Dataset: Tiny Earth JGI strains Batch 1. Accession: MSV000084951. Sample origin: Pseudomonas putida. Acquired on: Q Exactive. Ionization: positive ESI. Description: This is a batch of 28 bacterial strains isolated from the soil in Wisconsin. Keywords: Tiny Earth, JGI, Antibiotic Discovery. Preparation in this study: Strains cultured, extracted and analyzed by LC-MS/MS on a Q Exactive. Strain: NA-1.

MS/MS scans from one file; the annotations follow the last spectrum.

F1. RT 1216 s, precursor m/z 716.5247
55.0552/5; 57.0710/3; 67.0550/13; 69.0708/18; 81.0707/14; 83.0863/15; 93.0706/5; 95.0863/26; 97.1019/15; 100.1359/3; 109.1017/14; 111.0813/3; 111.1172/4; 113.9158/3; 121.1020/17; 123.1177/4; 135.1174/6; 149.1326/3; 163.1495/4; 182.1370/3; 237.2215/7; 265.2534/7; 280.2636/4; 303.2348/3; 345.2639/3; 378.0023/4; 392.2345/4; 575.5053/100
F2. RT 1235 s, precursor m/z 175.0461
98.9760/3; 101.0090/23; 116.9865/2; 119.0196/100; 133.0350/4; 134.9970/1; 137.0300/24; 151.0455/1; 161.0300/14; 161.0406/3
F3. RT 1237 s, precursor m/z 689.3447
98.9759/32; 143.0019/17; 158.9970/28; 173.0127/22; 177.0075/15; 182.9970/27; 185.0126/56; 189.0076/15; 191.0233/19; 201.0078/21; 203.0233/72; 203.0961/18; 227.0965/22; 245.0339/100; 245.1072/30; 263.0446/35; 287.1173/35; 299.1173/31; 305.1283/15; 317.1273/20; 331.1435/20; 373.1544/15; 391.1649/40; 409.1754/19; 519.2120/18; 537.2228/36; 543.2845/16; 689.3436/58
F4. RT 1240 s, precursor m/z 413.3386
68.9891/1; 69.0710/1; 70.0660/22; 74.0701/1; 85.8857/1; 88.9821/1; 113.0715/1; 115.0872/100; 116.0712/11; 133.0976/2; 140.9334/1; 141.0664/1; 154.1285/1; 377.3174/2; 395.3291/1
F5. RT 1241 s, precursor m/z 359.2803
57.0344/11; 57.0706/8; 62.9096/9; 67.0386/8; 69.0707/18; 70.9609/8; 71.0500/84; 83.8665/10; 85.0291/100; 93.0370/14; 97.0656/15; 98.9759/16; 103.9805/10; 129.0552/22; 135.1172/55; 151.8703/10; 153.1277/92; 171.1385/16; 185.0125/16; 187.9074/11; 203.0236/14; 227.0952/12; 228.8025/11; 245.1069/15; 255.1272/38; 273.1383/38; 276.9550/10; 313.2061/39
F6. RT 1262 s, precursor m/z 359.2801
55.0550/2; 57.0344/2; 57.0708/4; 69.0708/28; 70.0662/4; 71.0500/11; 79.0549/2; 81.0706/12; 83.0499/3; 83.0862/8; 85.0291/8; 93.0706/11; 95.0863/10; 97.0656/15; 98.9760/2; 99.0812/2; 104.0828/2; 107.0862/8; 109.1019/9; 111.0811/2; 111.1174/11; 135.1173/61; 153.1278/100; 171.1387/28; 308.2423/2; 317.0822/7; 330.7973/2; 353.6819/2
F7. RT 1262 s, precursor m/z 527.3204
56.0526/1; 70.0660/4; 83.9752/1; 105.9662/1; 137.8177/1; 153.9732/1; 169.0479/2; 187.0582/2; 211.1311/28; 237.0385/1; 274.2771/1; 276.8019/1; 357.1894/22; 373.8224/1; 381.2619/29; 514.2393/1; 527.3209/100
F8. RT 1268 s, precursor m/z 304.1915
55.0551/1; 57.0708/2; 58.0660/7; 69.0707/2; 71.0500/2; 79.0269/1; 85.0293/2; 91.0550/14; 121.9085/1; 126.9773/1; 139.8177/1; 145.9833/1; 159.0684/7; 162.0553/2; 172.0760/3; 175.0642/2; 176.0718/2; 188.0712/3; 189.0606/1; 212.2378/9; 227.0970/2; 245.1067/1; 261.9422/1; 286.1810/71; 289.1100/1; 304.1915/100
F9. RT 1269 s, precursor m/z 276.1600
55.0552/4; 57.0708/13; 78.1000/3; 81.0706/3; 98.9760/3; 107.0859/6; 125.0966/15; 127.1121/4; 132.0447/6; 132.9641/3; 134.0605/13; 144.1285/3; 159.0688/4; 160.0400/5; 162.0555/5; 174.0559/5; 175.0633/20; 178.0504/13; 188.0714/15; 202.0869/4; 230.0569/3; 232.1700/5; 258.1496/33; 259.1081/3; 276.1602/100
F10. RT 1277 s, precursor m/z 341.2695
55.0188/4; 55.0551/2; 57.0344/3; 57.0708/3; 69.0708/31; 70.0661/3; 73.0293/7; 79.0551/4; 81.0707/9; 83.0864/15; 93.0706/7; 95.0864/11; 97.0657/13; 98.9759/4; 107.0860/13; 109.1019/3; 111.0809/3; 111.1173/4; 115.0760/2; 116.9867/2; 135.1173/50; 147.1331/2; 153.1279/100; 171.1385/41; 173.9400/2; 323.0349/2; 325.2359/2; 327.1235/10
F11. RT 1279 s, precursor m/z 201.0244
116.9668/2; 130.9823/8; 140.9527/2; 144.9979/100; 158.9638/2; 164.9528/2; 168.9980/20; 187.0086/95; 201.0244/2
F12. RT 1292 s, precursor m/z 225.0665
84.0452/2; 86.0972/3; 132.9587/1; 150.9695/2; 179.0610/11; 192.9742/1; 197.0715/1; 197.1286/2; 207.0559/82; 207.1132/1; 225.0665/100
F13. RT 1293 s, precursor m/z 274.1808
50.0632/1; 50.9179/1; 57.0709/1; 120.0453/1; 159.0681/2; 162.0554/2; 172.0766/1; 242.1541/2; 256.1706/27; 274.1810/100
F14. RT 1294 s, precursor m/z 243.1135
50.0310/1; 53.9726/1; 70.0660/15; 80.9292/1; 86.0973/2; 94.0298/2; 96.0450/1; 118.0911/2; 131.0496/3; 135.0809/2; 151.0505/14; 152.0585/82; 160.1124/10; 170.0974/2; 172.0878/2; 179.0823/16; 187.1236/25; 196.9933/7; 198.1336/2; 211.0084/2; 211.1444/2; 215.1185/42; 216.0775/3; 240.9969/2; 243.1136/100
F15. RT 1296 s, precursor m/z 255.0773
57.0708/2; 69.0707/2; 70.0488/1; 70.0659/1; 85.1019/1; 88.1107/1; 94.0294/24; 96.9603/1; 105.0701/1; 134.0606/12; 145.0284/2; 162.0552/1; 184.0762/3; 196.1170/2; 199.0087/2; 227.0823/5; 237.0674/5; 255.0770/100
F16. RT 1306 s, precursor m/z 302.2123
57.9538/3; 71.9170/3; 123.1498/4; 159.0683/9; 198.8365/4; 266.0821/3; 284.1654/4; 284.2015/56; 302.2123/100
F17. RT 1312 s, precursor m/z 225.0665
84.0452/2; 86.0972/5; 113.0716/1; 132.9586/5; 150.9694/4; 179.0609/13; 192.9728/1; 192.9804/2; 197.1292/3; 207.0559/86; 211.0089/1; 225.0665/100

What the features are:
F1 (716.5247): phosphatidylethanolamine; PE 34:2; C39H74NO8P; [M+H]+. Sum composition; the individual chains are not resolved.
Peaks:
  55.0552 C4H7+
  67.0550 C5H7+
  69.0708 C5H9+
  81.0707 C6H9+
  83.0863 C6H11+
  93.0706 C7H9+
  95.0863 C7H11+
  97.1019 C7H13+
  109.1017 C8H13+
  121.1020 C9H13+
  123.1177 C9H15+
  135.1174 C10H15+
  237.2215 C16H29O+
  265.2534 C18H33O+
  575.5053 C37H67O4+
F2 (175.0461): No confident match or formula.
F3 (689.3447): Unknown.
F4 (413.3386): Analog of FA 16:1 amide of ornithine; mass difference +44.0262, +C2H4O. So [M+H]+ of C23H44N2O4. The formula is firmer than the structure.
Peaks:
  69.0710 C5H9+
  70.0660 C4H8N+
  115.0872 C5H11N2O+
  116.0712 C5H10NO2+
  133.0976 C5H13N2O2+
  377.3174 C23H41N2O2+
  395.3291 C23H43N2O3+
F5 (359.2803): Likely formula C20H38O5 ([M+H]+, ion C20H39O5+).
Structure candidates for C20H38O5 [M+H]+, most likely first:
  10-(10-hydroxydecanoyloxy)decanoic acid, O=C(O)CCCCCCCCCOC(=O)CCCCCCCCCO (in silico) 13%
  other 87%
Peaks:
  57.0344 C3H5O+
  57.0706 C4H9+
  69.0707 C5H9+
  71.0500 C4H7O+
  85.0291 C4H5O2+
  97.0656 C6H9O+
  129.0552 C6H9O3+
  135.1172 C10H15+
  153.1277 C10H17O+
  171.1385 C10H19O2+
F6 (359.2801): Likely formula C20H38O5 ([M+H]+, ion C20H39O5+).
Peaks:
  69.0708 C5H9+
  71.0500 C4H7O+
  81.0706 C6H9+
  83.0862 C6H11+
  85.0291 C4H5O2+
  93.0706 C7H9+
  95.0863 C7H11+
  97.0656 C6H9O+
  107.0862 C8H11+
  109.1019 C8H13+
  111.1174 C8H15+
  135.1173 C10H15+
  153.1278 C10H17O+
  171.1387 C10H19O2+
F7 (527.3204): No confident match or formula.
F8 (304.1915): Ion formula C18H26NO3+; adduct and structure open.
Peaks:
  58.0660 C3H8N+
  91.0550 C7H7+
  159.0684 C10H9NO+•
  188.0712 C11H10NO2+
  286.1810 C18H24NO2+
  304.1915 C18H26NO3+ precursor
F9 (276.1600): Ion formula C16H22NO3+; adduct and structure open.
Structure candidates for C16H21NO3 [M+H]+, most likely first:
  3-Heptyl-3-hydroxy-2,4(1H,3H)-quinoline-dione, CCCCCCCC1(O)C(=O)c2ccccc2N=C1O 16%
  other 84%
Peaks:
  55.0552 C4H7+
  57.0708 C4H9+
  81.0706 C6H9+
  107.0859 C8H11+
  125.0966 C8H13O+
  127.1121 C8H15O+
  132.0447 C8H6NO+
  134.0605 C8H8NO+
  159.0688 C10H9NO+•
  160.0400 C9H6NO2+
  162.0555 C9H8NO2+
  174.0559 C10H8NO2+
  175.0633 C10H9NO2+•
  178.0504 C9H8NO3+
  188.0714 C11H10NO2+
  202.0869 C12H12NO2+
  232.1700 C15H22NO+
  258.1496 C16H20NO2+
  276.1602 C16H22NO3+ precursor
F10 (341.2695): Ion formula C20H37O4+; adduct and structure open.
Peaks:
  69.0708 C5H9+
  73.0293 C3H5O2+
  81.0707 C6H9+
  83.0864 C6H11+
  93.0706 C7H9+
  95.0864 C7H11+
  97.0657 C6H9O+
  107.0860 C8H11+
  135.1173 C10H15+
  153.1279 C10H17O+
  171.1385 C10H19O2+
F11 (201.0244): Unassigned.
F12 (225.0665): Ion formula C13H9N2O2+; adduct and structure open.
Peaks:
  179.0610 C12H7N2+
  207.0559 C13H7N2O+
  225.0665 C13H9N2O2+ precursor
F13 (274.1808): Likely formula C17H23NO2 ([M+H]+, ion C17H24NO2+).
Peaks:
  120.0453 C7H6NO+
  162.0554 C9H8NO2+
  172.0766 C11H10NO+
  242.1541 C16H20NO+
  256.1706 C17H22NO+
  274.1810 C17H24NO2+ precursor
F14 (243.1135): Ion formula C14H15N2O2+; adduct and structure open.
Structure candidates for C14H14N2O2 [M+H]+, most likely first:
  cyclo(6,7-en-Pro-Phe), O=C1NC(Cc2ccccc2)C(=O)N2CCC=C12 32%
  other 68%
Peaks:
  70.0660 C4H8N+
  131.0496 C9H7O+
  151.0505 C7H7N2O2+
  152.0585 C7H8N2O2+•
  160.1124 C11H14N+
  179.0823 C9H11N2O2+
  187.1236 C12H15N2+
  215.1185 C13H15N2O+
  243.1136 C14H15N2O2+ precursor
F15 (255.0773): Ion formula C14H11N2O3+; adduct and structure open.
Peaks:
  94.0294 C5H4NO+
  134.0606 C8H8NO+
  145.0284 C9H5O2+
  162.0552 C9H8NO2+
  184.0762 C12H10NO+
  227.0823 C13H11N2O2+
  237.0674 C14H9N2O2+
  255.0770 C14H11N2O3+ precursor
F16 (302.2123): Ion formula C19H28NO2+; adduct and structure open.
Structure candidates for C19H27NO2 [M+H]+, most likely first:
  2-(10-hydroxydecyl)-1H-quinolin-4-one, O=c1cc(CCCCCCCCCCO)[nH]c2ccccc12 12%
  other 88%
Peaks:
  159.0683 C10H9NO+•
  284.2015 C19H26NO+
  302.2123 C19H28NO2+ precursor
F17 (225.0665): phenazine-1-carboxylic acid, O=C(O)c1cccc2nc3ccccc3nc12 or a close isomer (C13H8N2O2, [M+H]+).
Structure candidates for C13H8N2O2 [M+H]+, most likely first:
  phenazine-1-carboxylic acid, O=C(O)c1cccc2nc3ccccc3nc12 49%
  other 51%
Peaks:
  179.0609 C12H7N2+
  207.0559 C13H7N2O+
  225.0665 C13H9N2O2+ precursor
